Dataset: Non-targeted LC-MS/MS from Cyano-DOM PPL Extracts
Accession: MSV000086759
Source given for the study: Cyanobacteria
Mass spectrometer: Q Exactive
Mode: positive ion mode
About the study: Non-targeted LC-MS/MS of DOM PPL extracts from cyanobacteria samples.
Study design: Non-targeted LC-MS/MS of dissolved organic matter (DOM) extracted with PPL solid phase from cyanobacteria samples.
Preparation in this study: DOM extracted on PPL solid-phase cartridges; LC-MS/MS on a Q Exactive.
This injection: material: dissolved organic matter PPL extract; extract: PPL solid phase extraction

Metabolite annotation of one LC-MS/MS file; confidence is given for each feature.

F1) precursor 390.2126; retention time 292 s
strong (>30%): 74.096 97.065 [C6H9O+] 99.044 [C5H7O2+] 101.060 [C5H9O2+] 109.065 [C7H9O+] 111.044 [C6H7O2+] 111.081 [C7H11O+] 113.060 [C6H9O2+] 123.080 [C8H11O+] 151.075 [C9H11O2+] 169.086 [C9H13O3+]
medium (5-30%): 59.049 [C3H7O+] 83.049 [C5H7O+] 93.070 [C7H9+] 95.086 [C7H11+] 99.081 [C6H11O+] 107.086 [C8H11+] 109.101 [C8H13+] 115.076 [C6H11O2+] 121.101 [C9H13+] 125.060 [C7H9O2+] 125.096 [C8H13O+] 127.075 [C7H11O2+] 137.096 [C9H13O+] 139.075 [C8H11O2+] 141.091 [C8H13O2+] 149.096 [C10H13O+] 153.091 [C9H13O2+] 155.070 [C8H11O3+] 157.086 [C8H13O3+] 167.070 [C9H11O3+] 167.107 [C10H15O2+] 267.159 [C15H23O4+] 355.176 [C18H27O7+ loss of H2O + NH3] 373.188 [C18H29O8+ loss of NH3] 390.209 [C18H32NO8+ (precursor)]
Annotation?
Ion formula C18H32NO8+; adduct and structure open. Estimated probability 0.91.

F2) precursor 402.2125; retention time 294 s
strong (>30%): 74.096 97.065 [C6H9O+] 99.044 [C5H7O2+] 109.065 [C7H9O+] 113.060 [C6H9O2+] 123.080 [C8H11O+] 169.086 [C9H13O3+]
medium (5-30%): 93.070 [C7H9+] 95.086 [C7H11+] 101.060 [C5H9O2+] 109.101 [C8H13+] 111.044 [C6H7O2+] 111.081 [C7H11O+] 115.075 [C6H11O2+] 121.101 [C9H13+] 125.060 [C7H9O2+] 130.159 137.096 [C9H13O+] 139.075 [C8H11O2+] 141.091 [C8H13O2+] 151.075 [C9H11O2+] 153.091 [C9H13O2+] 155.070 [C8H11O3+] 157.086 [C8H13O3+] 165.091 [C10H13O2+] 167.070 [C9H11O3+] 181.086 [C10H13O3+] 183.102 [C10H15O3+] 185.081 [C9H13O4+] 193.122 [C12H17O2+] 227.128 [C12H19O4+] 307.154 [C17H23O5+ loss of C2H9NO3] 321.170 [C18H25O5+ loss of CH7NO3] 349.164 [C19H25O6+ loss of 2 H2O + NH3] 367.175 [C19H27O7+ loss of H2O + NH3] 385.185 [C19H29O8+ loss of NH3]
Identity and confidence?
Ion formula C19H32NO8+; adduct and structure open. Estimated probability 0.98.

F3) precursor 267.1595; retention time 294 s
strong (>30%): 109.065 [C7H9O+] 113.060 [C6H9O2+] 121.101 [C9H13+] 123.080 [C8H11O+] 163.112 [C11H15O+] 165.091 [C10H13O2+] 169.086 [C9H13O3+ loss of C6H10O] 203.143 [C14H19O+ loss of CH2O2 + H2O] 209.117 [C12H17O3+ loss of C3H6O] 221.117 [C13H17O3+ loss of C2H6O] 221.153 [C14H21O2+ loss of CH2O2] 225.112 [C12H17O4+ loss of C3H6] 231.138 [C15H19O2+ loss of 2 H2O] 249.113 249.149 [C15H21O3+ loss of H2O] 267.160 [C15H23O4+ (precursor)]
medium (5-30%): 95.086 [C7H11+] 97.065 [C6H9O+] 98.985 107.086 [C8H11+] 109.102 [C8H13+] 111.044 [C6H7O2+] 111.081 [C7H11O+] 119.086 [C9H11+] 133.101 [C10H13+] 135.081 [C9H11O+] 137.096 [C9H13O+] 139.075 [C8H11O2+] 145.101 [C11H13+] 161.096 [C11H13O+] 161.132 [C12H17+] 179.107 [C11H15O2+ loss of C4H8O2] 189.127 [C13H17O+ loss of C2H6O3] 191.107 [C12H15O2+ loss of C3H8O2] 207.101 [C12H15O3+ loss of C3H8O] 207.138 [C13H19O2+ loss of C2H4O2]
Which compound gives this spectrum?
Ion formula C15H23O4+; adduct and structure open. Estimated probability 1.00.
